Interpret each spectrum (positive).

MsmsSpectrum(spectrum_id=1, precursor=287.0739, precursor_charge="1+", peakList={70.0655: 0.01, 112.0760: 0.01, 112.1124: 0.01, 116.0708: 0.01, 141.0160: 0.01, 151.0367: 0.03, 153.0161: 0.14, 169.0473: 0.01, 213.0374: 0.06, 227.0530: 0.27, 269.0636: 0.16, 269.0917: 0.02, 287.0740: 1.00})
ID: C10H16NaO8+; most likely C10H16O8 as [M+Na]+. No structure assigned. (p = 0.99). RT = 7.8 min.
Fragment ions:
- 287.0740 precursor
- 269.0636 C10H14NaO7+
- 227.0530 C8H12NaO6+
- 213.0374 C7H10NaO6+
- 153.0161 C5H6NaO4+
- 151.0367 C6H8NaO3+
- 141.0160 C4H6NaO4+

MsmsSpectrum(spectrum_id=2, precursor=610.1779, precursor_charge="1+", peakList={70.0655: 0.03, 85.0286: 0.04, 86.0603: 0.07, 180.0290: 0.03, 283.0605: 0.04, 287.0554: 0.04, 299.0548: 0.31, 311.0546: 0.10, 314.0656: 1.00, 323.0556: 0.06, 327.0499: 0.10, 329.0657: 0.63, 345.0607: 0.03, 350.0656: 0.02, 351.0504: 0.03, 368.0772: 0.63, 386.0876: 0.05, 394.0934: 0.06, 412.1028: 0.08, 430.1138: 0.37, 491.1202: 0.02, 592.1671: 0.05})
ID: Ion formula C27H32NO15+; adduct and structure open. (p = 0.98). RT = 7.8 min.
Fragment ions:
- 592.1671 C27H30NO14+
- 430.1138 C21H20NO9+
- 412.1028 C21H18NO8+
- 386.0876 C19H16NO8+
- 368.0772 C19H14NO7+
- 329.0657 C17H13O7+
- 327.0499 C17H11O7+
- 323.0556 C18H11O6+
- 314.0656 C16H12NO6+
- 311.0546 C17H11O6+
- 299.0548 C16H11O6+
- 287.0554 C15H11O6+
- 86.0603 C4H8NO+

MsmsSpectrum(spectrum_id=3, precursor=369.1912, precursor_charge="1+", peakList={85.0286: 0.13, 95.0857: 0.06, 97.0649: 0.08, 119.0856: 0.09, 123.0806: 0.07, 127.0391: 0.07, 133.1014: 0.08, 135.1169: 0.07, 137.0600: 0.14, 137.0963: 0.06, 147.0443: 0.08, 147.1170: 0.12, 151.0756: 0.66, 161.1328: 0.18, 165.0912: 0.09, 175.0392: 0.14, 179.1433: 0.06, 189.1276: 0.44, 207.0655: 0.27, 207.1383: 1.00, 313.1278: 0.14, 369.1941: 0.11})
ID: Ion formula C19H29O7+; adduct and structure open. (p = 0.99). RT = 7.8 min.
Fragment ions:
- 369.1941 precursor
- 313.1278 C15H21O7+
- 207.1383 C13H19O2+
- 207.0655 C11H11O4+
- 189.1276 C13H17O+
- 179.1433 C12H19O+
- 175.0392 C10H7O3+
- 165.0912 C10H13O2+
- 161.1328 C12H17+
- 151.0756 C9H11O2+
- 147.1170 C11H15+
- 147.0443 C9H7O2+
- 137.0963 C9H13O+
- 137.0600 C8H9O2+
- 135.1169 C10H15+
- 127.0391 C6H7O3+
- 123.0806 C8H11O+
- 119.0856 C9H11+
- 97.0649 C6H9O+
- 95.0857 C7H11+
- 85.0286 C4H5O2+

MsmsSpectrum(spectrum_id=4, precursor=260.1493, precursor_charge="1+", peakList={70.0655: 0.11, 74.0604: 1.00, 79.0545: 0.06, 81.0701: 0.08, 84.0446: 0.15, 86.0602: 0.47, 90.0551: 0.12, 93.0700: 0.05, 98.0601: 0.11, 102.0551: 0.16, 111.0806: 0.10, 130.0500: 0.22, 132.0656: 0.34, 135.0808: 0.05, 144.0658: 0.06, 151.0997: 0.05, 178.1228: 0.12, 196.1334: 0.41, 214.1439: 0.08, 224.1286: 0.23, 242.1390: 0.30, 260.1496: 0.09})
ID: C12H22NO5+; most likely C12H21NO5 as [M+H]+. No structure assigned. Class: Carboxylic acids and derivatives. (p = 0.96). RT = 7.8 min.
Fragment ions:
- 260.1496 precursor
- 242.1390 C12H20NO4+
- 224.1286 C12H18NO3+
- 214.1439 C11H20NO3+
- 196.1334 C11H18NO2+
- 178.1228 C11H16NO+
- 144.0658 C6H10NO3+
- 135.0808 C9H11O+
- 132.0656 C5H10NO3+
- 130.0500 C5H8NO3+
- 111.0806 C7H11O+
- 102.0551 C4H8NO2+
- 98.0601 C5H8NO+
- 93.0700 C7H9+
- 90.0551 C3H8NO2+
- 86.0602 C4H8NO+
- 84.0446 C4H6NO+
- 81.0701 C6H9+
- 79.0545 C6H7+
- 74.0604 C3H8NO+
- 70.0655 C4H8N+

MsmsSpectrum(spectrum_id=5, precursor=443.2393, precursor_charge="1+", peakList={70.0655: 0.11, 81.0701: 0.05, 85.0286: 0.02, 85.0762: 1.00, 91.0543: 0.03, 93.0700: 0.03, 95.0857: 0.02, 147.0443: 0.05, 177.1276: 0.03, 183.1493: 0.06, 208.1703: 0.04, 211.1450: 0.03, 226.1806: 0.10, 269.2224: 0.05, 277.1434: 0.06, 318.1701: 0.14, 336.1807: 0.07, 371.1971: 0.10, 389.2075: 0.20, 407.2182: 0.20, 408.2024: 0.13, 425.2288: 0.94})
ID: Level 4: C21H34N2O8 | [M+H]+. RT = 7.9 min.
Fragment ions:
- 425.2288 C21H33N2O7+
- 408.2024 C21H30NO7+
- 407.2182 C21H31N2O6+
- 389.2075 C21H29N2O5+
- 371.1971 C21H27N2O4+
- 336.1807 C18H26NO5+
- 318.1701 C18H24NO4+
- 277.1434 C16H21O4+
- 269.2224 C15H29N2O2+
- 226.1806 C13H24NO2+
- 183.1493 C10H19N2O+
- 147.0443 C9H7O2+
- 85.0762 C4H9N2+
- 81.0701 C6H9+
- 70.0655 C4H8N+

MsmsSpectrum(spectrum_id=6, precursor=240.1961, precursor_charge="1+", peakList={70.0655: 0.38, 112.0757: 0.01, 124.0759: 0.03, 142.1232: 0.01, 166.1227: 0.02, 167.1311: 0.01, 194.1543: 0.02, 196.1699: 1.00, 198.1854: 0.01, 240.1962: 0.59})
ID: Ion formula C14H26NO2+; adduct and structure open. (p = 0.98). RT = 7.9 min.
Fragment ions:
- 240.1962 precursor
- 196.1699 C12H22NO+
- 70.0655 C4H8N+

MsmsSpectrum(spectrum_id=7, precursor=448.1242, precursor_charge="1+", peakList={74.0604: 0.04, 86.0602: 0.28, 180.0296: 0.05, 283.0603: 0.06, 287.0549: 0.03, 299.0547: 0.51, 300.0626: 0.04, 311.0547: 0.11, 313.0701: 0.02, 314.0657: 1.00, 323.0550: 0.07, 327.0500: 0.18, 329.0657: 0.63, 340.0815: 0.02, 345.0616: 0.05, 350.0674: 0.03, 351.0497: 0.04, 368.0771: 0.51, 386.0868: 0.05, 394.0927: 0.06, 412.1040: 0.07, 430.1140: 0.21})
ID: Ion formula C21H22NO10+; adduct and structure open. Class: Flavonoids. (p = 1.00). RT = 7.9 min.
Fragment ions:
- 430.1140 C21H20NO9+
- 412.1040 C21H18NO8+
- 394.0927 C21H16NO7+
- 386.0868 C19H16NO8+
- 368.0771 C19H14NO7+
- 345.0616 C17H13O8+
- 329.0657 C17H13O7+
- 327.0500 C17H11O7+
- 323.0550 C18H11O6+
- 314.0657 C16H12NO6+
- 311.0547 C17H11O6+
- 299.0547 C16H11O6+
- 283.0603 C16H11O5+
- 180.0296 C8H6NO4+
- 86.0602 C4H8NO+
- 74.0604 C3H8NO+

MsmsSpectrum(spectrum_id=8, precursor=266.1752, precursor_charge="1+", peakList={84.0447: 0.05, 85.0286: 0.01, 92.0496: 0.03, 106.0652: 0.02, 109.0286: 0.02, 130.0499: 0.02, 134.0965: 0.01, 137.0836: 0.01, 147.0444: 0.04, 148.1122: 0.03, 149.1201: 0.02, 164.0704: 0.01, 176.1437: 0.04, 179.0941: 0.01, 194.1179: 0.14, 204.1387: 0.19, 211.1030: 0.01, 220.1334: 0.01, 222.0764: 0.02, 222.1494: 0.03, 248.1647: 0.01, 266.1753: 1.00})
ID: Ion formula C15H24NO3+; adduct and structure open. (p = 0.99). RT = 7.9 min.
Fragment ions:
- 266.1753 precursor
- 248.1647 C15H22NO2+
- 222.1494 C13H20NO2+
- 220.1334 C13H18NO2+
- 204.1387 C13H18NO+
- 194.1179 C11H16NO2+
- 176.1437 C12H18N+
- 164.0704 C9H10NO2+
- 148.1122 C10H14N+
- 134.0965 C9H12N+
- 130.0499 C5H8NO3+
- 109.0286 C6H5O2+
- 106.0652 C7H8N+
- 92.0496 C6H6N+
- 85.0286 C4H5O2+
- 84.0447 C4H6NO+

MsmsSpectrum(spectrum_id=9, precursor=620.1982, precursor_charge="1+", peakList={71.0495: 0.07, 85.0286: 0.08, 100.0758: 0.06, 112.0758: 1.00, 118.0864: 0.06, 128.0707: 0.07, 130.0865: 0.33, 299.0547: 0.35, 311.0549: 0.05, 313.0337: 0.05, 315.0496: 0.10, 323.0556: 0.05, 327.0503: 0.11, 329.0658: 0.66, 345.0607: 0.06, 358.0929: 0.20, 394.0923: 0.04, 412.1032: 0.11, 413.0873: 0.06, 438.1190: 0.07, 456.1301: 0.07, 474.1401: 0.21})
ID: C29H34NO14+; most likely C29H33NO14 as [M+H]+. No structure assigned. (p = 0.93). RT = 7.9 min.
Fragment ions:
- 474.1401 C23H24NO10+
- 456.1301 C23H22NO9+
- 438.1190 C23H20NO8+
- 413.0873 C21H17O9+
- 412.1032 C21H18NO8+
- 394.0923 C21H16NO7+
- 358.0929 C18H16NO7+
- 345.0607 C17H13O8+
- 329.0658 C17H13O7+
- 327.0503 C17H11O7+
- 323.0556 C18H11O6+
- 315.0496 C16H11O7+
- 313.0337 C16H9O7+
- 311.0549 C17H11O6+
- 299.0547 C16H11O6+
- 130.0865 C6H12NO2+
- 128.0707 C6H10NO2+
- 118.0864 C5H12NO2+
- 112.0758 C6H10NO+
- 100.0758 C5H10NO+
- 85.0286 C4H5O2+
- 71.0495 C4H7O+

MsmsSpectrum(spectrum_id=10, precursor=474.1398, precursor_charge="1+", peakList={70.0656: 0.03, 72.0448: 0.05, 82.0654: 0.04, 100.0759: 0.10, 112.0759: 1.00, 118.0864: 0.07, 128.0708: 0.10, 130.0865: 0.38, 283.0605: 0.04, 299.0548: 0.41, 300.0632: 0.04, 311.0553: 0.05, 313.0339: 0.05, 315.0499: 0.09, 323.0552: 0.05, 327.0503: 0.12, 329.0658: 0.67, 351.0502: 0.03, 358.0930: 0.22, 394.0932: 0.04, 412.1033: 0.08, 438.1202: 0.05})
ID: Ion formula C23H24NO10+; adduct and structure open. (p = 0.96). RT = 7.9 min.
Fragment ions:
- 438.1202 C23H20NO8+
- 412.1033 C21H18NO8+
- 394.0932 C21H16NO7+
- 358.0930 C18H16NO7+
- 329.0658 C17H13O7+
- 327.0503 C17H11O7+
- 323.0552 C18H11O6+
- 315.0499 C16H11O7+
- 313.0339 C16H9O7+
- 311.0553 C17H11O6+
- 299.0548 C16H11O6+
- 283.0605 C16H11O5+
- 130.0865 C6H12NO2+
- 128.0708 C6H10NO2+
- 118.0864 C5H12NO2+
- 112.0759 C6H10NO+
- 100.0759 C5H10NO+
- 72.0448 C3H6NO+

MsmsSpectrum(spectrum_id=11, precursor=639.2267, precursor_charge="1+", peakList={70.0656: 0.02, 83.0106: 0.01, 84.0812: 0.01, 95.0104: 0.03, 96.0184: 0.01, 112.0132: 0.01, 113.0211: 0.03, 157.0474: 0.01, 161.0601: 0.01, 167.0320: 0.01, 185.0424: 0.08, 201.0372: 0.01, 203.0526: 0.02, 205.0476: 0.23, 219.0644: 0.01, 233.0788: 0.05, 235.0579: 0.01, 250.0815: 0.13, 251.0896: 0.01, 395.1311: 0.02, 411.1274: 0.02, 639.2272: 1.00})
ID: C28H40NaO15+; most likely C28H40O15 as [M+Na]+. No structure assigned. (p = 0.95). RT = 7.9 min.
Fragment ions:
- 639.2272 precursor
- 411.1274 C17H24NaO10+
- 395.1311 C17H24NaO9+
- 251.0896 C11H16NaO5+
- 250.0815 C11H15NaO5+•
- 235.0579 C10H12NaO5+
- 233.0788 C11H14NaO4+
- 205.0476 C9H10NaO4+
- 203.0526 C6H12NaO6+
- 201.0372 C6H10NaO6+
- 185.0424 C6H10NaO5+
- 167.0320 C6H8NaO4+
- 161.0601 C10H9O2+
- 157.0474 C5H10NaO4+
- 113.0211 C3H6NaO3+
- 95.0104 C3H4NaO2+
- 83.0106 C2H4NaO2+

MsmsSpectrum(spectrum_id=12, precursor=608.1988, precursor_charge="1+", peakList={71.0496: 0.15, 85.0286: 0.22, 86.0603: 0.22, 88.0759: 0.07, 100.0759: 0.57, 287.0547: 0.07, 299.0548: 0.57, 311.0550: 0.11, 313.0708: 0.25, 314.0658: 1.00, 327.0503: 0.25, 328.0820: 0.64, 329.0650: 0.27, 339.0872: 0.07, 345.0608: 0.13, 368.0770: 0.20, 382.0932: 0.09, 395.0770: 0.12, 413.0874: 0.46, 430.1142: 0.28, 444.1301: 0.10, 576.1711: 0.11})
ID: C28H34NO14+; most likely C28H33NO14 as [M+H]+. No structure assigned. (p = 0.93). RT = 8.0 min.
Fragment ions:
- 576.1711 C27H30NO13+
- 444.1301 C22H22NO9+
- 430.1142 C21H20NO9+
- 413.0874 C21H17O9+
- 382.0932 C20H16NO7+
- 368.0770 C19H14NO7+
- 345.0608 C17H13O8+
- 339.0872 C19H15O6+
- 329.0650 C17H13O7+
- 328.0820 C17H14NO6+
- 327.0503 C17H11O7+
- 314.0658 C16H12NO6+
- 313.0708 C17H13O6+
- 311.0550 C17H11O6+
- 299.0548 C16H11O6+
- 287.0547 C15H11O6+
- 100.0759 C5H10NO+
- 88.0759 C4H10NO+
- 86.0603 C4H8NO+
- 85.0286 C4H5O2+
- 71.0496 C4H7O+

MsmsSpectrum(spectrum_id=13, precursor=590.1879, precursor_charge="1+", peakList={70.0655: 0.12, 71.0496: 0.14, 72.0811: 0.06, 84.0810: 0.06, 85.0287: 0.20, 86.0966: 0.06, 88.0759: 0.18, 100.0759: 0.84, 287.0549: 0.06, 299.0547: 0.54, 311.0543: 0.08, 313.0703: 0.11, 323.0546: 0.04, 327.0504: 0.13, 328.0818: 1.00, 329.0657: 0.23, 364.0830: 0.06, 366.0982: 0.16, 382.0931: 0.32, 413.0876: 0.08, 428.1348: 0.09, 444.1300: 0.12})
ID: Ion formula C28H32NO13+; adduct and structure open. This ion alone may not settle the call. (p = 0.90). RT = 8.0 min.
Fragment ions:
- 444.1300 C22H22NO9+
- 428.1348 C22H22NO8+
- 413.0876 C21H17O9+
- 382.0931 C20H16NO7+
- 366.0982 C20H16NO6+
- 364.0830 C20H14NO6+
- 329.0657 C17H13O7+
- 328.0818 C17H14NO6+
- 327.0504 C17H11O7+
- 323.0546 C18H11O6+
- 313.0703 C17H13O6+
- 311.0543 C17H11O6+
- 299.0547 C16H11O6+
- 287.0549 C15H11O6+
- 100.0759 C5H10NO+
- 88.0759 C4H10NO+
- 86.0966 C5H12N+
- 85.0287 C4H5O2+
- 84.0810 C5H10N+
- 72.0811 C4H10N+
- 71.0496 C4H7O+
- 70.0655 C4H8N+

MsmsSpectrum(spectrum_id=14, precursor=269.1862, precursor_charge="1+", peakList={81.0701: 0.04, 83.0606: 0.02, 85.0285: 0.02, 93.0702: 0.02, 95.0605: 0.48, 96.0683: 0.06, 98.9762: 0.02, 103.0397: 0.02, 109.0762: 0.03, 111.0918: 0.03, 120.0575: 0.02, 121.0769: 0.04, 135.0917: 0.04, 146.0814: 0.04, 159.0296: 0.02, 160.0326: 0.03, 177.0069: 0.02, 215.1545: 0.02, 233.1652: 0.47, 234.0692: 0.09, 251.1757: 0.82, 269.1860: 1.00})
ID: C14H25N2O3+; most likely C14H24N2O3 as [M+H]+. No structure assigned. (p = 0.74). RT = 8.0 min.
Fragment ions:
- 269.1860 precursor
- 251.1757 C14H23N2O2+
- 233.1652 C14H21N2O+
- 146.0814 C6H12NO3+
- 135.0917 C8H11N2+
- 121.0769 C7H9N2+
- 95.0605 C5H7N2+
- 81.0701 C6H9+

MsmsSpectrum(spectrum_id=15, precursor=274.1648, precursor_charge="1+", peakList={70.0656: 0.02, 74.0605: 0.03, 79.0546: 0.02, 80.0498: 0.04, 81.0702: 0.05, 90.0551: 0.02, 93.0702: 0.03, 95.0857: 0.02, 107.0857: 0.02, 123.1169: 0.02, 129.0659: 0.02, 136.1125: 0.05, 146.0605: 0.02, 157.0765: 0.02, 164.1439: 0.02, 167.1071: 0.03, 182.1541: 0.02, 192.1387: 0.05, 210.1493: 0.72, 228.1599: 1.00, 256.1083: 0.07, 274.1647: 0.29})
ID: C13H24NO5+; most likely C13H23NO5 as [M+H]+. No structure assigned. (p = 0.98). RT = 8.1 min.
Fragment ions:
- 274.1647 precursor
- 228.1599 C12H22NO3+
- 210.1493 C12H20NO2+
- 192.1387 C12H18NO+
- 136.1125 C9H14N+
- 81.0702 C6H9+
- 80.0498 C5H6N+

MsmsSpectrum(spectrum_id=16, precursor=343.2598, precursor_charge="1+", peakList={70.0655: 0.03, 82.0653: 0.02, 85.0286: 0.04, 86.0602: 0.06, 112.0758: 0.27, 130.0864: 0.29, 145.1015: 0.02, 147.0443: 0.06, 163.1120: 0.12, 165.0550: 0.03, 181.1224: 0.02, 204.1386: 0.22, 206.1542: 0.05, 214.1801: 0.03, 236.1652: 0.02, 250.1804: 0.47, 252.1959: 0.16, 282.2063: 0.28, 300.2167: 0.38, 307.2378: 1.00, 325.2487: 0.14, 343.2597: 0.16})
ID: C18H35N2O4+; most likely C18H34N2O4 as [M+H]+. No structure assigned. (p = 0.79). RT = 8.1 min.
Fragment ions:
- 343.2597 precursor
- 325.2487 C18H33N2O3+
- 307.2378 C18H31N2O2+
- 300.2167 C16H30NO4+
- 282.2063 C16H28NO3+
- 252.1959 C15H26NO2+
- 250.1804 C15H24NO2+
- 163.1120 C11H15O+
- 147.0443 C9H7O2+
- 130.0864 C6H12NO2+
- 112.0758 C6H10NO+
- 86.0602 C4H8NO+
- 85.0286 C4H5O2+

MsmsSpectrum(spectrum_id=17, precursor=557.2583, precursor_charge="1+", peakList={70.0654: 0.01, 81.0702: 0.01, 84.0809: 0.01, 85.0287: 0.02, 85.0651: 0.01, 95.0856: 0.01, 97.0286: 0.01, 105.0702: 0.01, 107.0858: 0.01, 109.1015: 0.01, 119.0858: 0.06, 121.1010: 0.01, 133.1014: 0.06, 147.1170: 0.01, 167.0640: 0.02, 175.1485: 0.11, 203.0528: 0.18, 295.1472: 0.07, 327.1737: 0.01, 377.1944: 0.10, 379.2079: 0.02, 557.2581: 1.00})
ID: C25H42NaO12+; most likely C25H42O12 as [M+Na]+. No structure assigned. (p = 0.99). RT = 8.1 min.
Fragment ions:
- 557.2581 precursor
- 377.1944 C19H30NaO6+
- 203.0528 C6H12NaO6+
- 175.1485 C13H19+
- 147.1170 C11H15+
- 119.0858 C9H11+
- 109.1015 C8H13+
- 107.0858 C8H11+
- 105.0702 C8H9+
- 97.0286 C5H5O2+
- 95.0856 C7H11+
- 85.0651 C5H9O+
- 85.0287 C4H5O2+
- 81.0702 C6H9+
Chance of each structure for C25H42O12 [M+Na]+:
- CC1=C(C=CC(C)OC2OC(CO)C(O)C(O)C2O)C(C)(C)CC(OC2OC(CO)C(O)C(O)C2O)C1, p=0.47
- not listed, p=0.53

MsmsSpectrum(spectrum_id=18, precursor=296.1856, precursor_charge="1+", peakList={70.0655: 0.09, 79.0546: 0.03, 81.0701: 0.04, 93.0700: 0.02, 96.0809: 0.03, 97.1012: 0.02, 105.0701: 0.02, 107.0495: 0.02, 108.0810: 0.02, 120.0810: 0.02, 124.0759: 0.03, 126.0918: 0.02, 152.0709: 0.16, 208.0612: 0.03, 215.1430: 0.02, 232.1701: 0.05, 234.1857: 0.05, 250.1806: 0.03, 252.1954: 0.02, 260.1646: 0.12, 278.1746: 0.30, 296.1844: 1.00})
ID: C16H26NO4+; most likely C16H25NO4 as [M+H]+. No structure assigned. (p = 0.84). RT = 8.2 min.
Fragment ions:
- 296.1844 precursor
- 278.1746 C16H24NO3+
- 260.1646 C16H22NO2+
- 252.1954 C15H26NO2+
- 250.1806 C15H24NO2+
- 234.1857 C15H24NO+
- 232.1701 C15H22NO+
- 215.1430 C15H19O+
- 152.0709 C8H10NO2+
- 126.0918 C7H12NO+
- 124.0759 C7H10NO+
- 120.0810 C8H10N+
- 108.0810 C7H10N+
- 107.0495 C7H7O+
- 105.0701 C8H9+
- 97.1012 C7H13+
- 96.0809 C6H10N+
- 93.0700 C7H9+
- 81.0701 C6H9+
- 79.0546 C6H7+
- 70.0655 C4H8N+

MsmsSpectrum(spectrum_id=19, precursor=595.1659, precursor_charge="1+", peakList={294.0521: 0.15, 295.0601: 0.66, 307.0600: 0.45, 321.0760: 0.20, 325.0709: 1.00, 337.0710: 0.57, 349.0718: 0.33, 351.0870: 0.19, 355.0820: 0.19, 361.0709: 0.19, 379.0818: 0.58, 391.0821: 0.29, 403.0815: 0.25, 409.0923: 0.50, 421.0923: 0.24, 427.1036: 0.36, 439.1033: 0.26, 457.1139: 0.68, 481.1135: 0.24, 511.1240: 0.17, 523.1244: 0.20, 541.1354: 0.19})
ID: Neutral formula C27H30O15 ([M+H]+); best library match Vicenin 2, SMILES Oc1ccc(-c2cc(=O)c3c(O)c(C4OC(CO)C(O)C(O)C4O)c(O)c(C4OC(CO)C(O)C(O)C4O)c3o2)cc1. The isomer 5,7-dihydroxy-3-(4-hydroxyphenyl)-6,8-bis[3,4,5-trihydroxy-6-(hydroxymethyl)oxan-2-yl]chromen-4-one (O=c1c(-c2ccc(O)cc2)coc2c(C3OC(CO)C(O)C(O)C3O)c(O)c(C3OC(CO)C(O)C(O)C3O)c(O)c12) fits about as well. Class: Flavonoids. RT = 8.2 min.
Fragment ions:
- 541.1354 C27H25O12+
- 523.1244 C27H23O11+
- 511.1240 C26H23O11+
- 481.1135 C25H21O10+
- 457.1139 C23H21O10+
- 427.1036 C22H19O9+
- 355.0820 C19H15O7+
- 351.0870 C20H15O6+
- 337.0710 C19H13O6+
- 325.0709 C18H13O6+
- 321.0760 C19H13O5+
- 307.0600 C18H11O5+
- 295.0601 C17H11O5+
- 294.0521 C17H10O5+•

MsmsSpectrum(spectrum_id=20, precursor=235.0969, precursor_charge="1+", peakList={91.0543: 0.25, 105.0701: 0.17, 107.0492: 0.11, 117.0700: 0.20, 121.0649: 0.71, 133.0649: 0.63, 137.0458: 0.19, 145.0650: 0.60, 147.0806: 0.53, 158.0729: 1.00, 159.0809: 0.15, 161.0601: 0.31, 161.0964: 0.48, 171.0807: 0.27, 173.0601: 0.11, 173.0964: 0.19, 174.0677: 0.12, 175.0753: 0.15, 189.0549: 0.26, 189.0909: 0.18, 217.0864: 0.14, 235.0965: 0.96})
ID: Ion formula C13H15O4+; adduct and structure open. (p = 1.00). RT = 8.2 min.
Fragment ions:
- 235.0965 precursor
- 217.0864 C13H13O3+
- 189.0909 C12H13O2+
- 189.0549 C11H9O3+
- 175.0753 C11H11O2+
- 174.0677 C11H10O2+•
- 173.0964 C12H13O+
- 173.0601 C11H9O2+
- 171.0807 C12H11O+
- 161.0964 C11H13O+
- 161.0601 C10H9O2+
- 159.0809 C11H11O+
- 158.0729 C11H10O+•
- 147.0806 C10H11O+
- 145.0650 C10H9O+
- 133.0649 C9H9O+
- 121.0649 C8H9O+
- 117.0700 C9H9+
- 107.0492 C7H7O+
- 105.0701 C8H9+
- 91.0543 C7H7+

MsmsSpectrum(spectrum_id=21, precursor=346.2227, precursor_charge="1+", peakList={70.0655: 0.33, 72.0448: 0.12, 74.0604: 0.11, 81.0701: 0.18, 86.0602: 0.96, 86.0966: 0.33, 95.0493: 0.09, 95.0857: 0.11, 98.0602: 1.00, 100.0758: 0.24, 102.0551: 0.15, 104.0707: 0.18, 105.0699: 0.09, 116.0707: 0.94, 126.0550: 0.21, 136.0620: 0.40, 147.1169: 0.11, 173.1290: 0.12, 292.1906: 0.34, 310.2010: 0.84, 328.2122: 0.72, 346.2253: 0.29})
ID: C17H32NO6+; most likely C17H31NO6 as [M+H]+. No structure assigned. (p = 0.70). RT = 8.3 min.
Fragment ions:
- 346.2253 precursor
- 328.2122 C17H30NO5+
- 310.2010 C17H28NO4+
- 292.1906 C17H26NO3+
- 147.1169 C11H15+
- 126.0550 C6H8NO2+
- 116.0707 C5H10NO2+
- 105.0699 C8H9+
- 104.0707 C4H10NO2+
- 102.0551 C4H8NO2+
- 100.0758 C5H10NO+
- 98.0602 C5H8NO+
- 95.0857 C7H11+
- 95.0493 C6H7O+
- 86.0966 C5H12N+
- 86.0602 C4H8NO+
- 81.0701 C6H9+
- 74.0604 C3H8NO+
- 72.0448 C3H6NO+
- 70.0655 C4H8N+

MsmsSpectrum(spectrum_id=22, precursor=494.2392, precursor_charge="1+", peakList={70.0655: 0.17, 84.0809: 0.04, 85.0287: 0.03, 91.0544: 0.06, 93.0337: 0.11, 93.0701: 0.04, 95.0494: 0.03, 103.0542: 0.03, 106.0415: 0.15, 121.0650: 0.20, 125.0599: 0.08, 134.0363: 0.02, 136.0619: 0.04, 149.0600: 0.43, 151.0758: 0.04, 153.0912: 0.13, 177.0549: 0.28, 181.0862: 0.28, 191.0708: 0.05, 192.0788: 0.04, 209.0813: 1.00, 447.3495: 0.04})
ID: C25H36NO9+; most likely C25H32O9 as [M+NH4]+. No structure assigned. (p = 0.97). RT = 8.4 min.
Fragment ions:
- 209.0813 C11H13O4+
- 191.0708 C11H11O3+
- 181.0862 C10H13O3+
- 177.0549 C10H9O3+
- 153.0912 C9H13O2+
- 149.0600 C9H9O2+
- 125.0599 C7H9O2+
- 121.0650 C8H9O+
- 106.0415 C7H6O+•
- 93.0701 C7H9+
- 93.0337 C6H5O+
- 91.0544 C7H7+
Chance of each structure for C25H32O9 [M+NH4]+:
- COc1cc(C(OC(C)=O)C(C)Oc2c(OC)cc(C=CCO)cc2OC)cc(OC)c1OC, p=0.12
- not listed, p=0.88

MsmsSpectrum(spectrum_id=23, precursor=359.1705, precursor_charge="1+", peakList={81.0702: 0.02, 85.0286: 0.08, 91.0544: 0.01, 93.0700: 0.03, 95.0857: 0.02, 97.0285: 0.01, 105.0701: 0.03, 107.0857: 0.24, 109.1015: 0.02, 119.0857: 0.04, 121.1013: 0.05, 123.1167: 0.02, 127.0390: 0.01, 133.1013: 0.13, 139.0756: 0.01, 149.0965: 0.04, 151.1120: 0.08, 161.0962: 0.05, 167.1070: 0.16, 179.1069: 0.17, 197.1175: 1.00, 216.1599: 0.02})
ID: C17H27O8+; most likely C17H26O8 as [M+H]+. No structure assigned. (p = 0.99). RT = 8.4 min.
Fragment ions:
- 197.1175 C11H17O3+
- 179.1069 C11H15O2+
- 167.1070 C10H15O2+
- 161.0962 C11H13O+
- 151.1120 C10H15O+
- 107.0857 C8H11+
- 85.0286 C4H5O2+

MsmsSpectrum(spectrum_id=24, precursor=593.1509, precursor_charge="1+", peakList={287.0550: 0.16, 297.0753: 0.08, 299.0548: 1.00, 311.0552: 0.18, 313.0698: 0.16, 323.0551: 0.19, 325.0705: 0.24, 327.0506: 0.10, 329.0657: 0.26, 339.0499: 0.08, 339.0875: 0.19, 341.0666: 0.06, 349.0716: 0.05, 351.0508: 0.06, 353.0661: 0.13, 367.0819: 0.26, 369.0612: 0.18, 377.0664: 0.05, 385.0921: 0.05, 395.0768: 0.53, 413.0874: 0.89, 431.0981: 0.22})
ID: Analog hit: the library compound | O=c1cc(-c2ccc(O)c(O)c2)oc2c(C3OC(CO)C(O)C(O)C3OC3OC(CO)C(O)C(O)C3O)c(O)cc(O)c12 | [M+H]+ | delta -18.0106 | -H2O. Ion formula C27H29O15+. The scaffold is a hypothesis. RT = 8.4 min.
Fragment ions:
- 431.0981 C21H19O10+
- 413.0874 C21H17O9+
- 395.0768 C21H15O8+
- 367.0819 C20H15O7+
- 353.0661 C19H13O7+
- 349.0716 C20H13O6+
- 341.0666 C18H13O7+
- 339.0875 C19H15O6+
- 339.0499 C18H11O7+
- 329.0657 C17H13O7+
- 327.0506 C17H11O7+
- 325.0705 C18H13O6+
- 323.0551 C18H11O6+
- 313.0698 C17H13O6+
- 311.0552 C17H11O6+
- 299.0548 C16H11O6+
- 297.0753 C17H13O5+
- 287.0550 C15H11O6+

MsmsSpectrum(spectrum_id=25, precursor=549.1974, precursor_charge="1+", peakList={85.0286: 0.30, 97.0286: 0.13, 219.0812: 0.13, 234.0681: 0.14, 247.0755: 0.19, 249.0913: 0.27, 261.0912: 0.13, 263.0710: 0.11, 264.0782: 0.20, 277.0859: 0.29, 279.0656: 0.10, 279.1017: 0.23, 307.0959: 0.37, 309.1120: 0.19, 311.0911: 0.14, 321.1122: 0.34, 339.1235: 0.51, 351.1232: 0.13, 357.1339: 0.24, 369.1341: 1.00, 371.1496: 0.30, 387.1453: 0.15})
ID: Ion formula C27H33O12+; adduct and structure open. (p = 0.98). RT = 8.4 min.
Fragment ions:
- 387.1453 C21H23O7+
- 371.1496 C21H23O6+
- 369.1341 C21H21O6+
- 357.1339 C20H21O6+
- 351.1232 C21H19O5+
- 339.1235 C20H19O5+
- 321.1122 C20H17O4+
- 311.0911 C18H15O5+
- 309.1120 C19H17O4+
- 307.0959 C19H15O4+
- 279.1017 C18H15O3+
- 279.0656 C17H11O4+
- 277.0859 C18H13O3+
- 264.0782 C17H12O3+•
- 263.0710 C17H11O3+
- 261.0912 C18H13O2+
- 249.0913 C17H13O2+
- 247.0755 C17H11O2+
- 234.0681 C16H10O2+•
- 219.0812 C16H11O+
- 97.0286 C5H5O2+
- 85.0286 C4H5O2+

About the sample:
Source given for the study: Solanum lycopersicum
Acquired on: Q Exactive
Preparation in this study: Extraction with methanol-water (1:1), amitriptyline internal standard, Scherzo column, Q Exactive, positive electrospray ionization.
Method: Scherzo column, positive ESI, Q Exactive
Material: soil
Extract: methanol-water (1:1)
Data set: Tomato Endophyte Positive Mode
Accession: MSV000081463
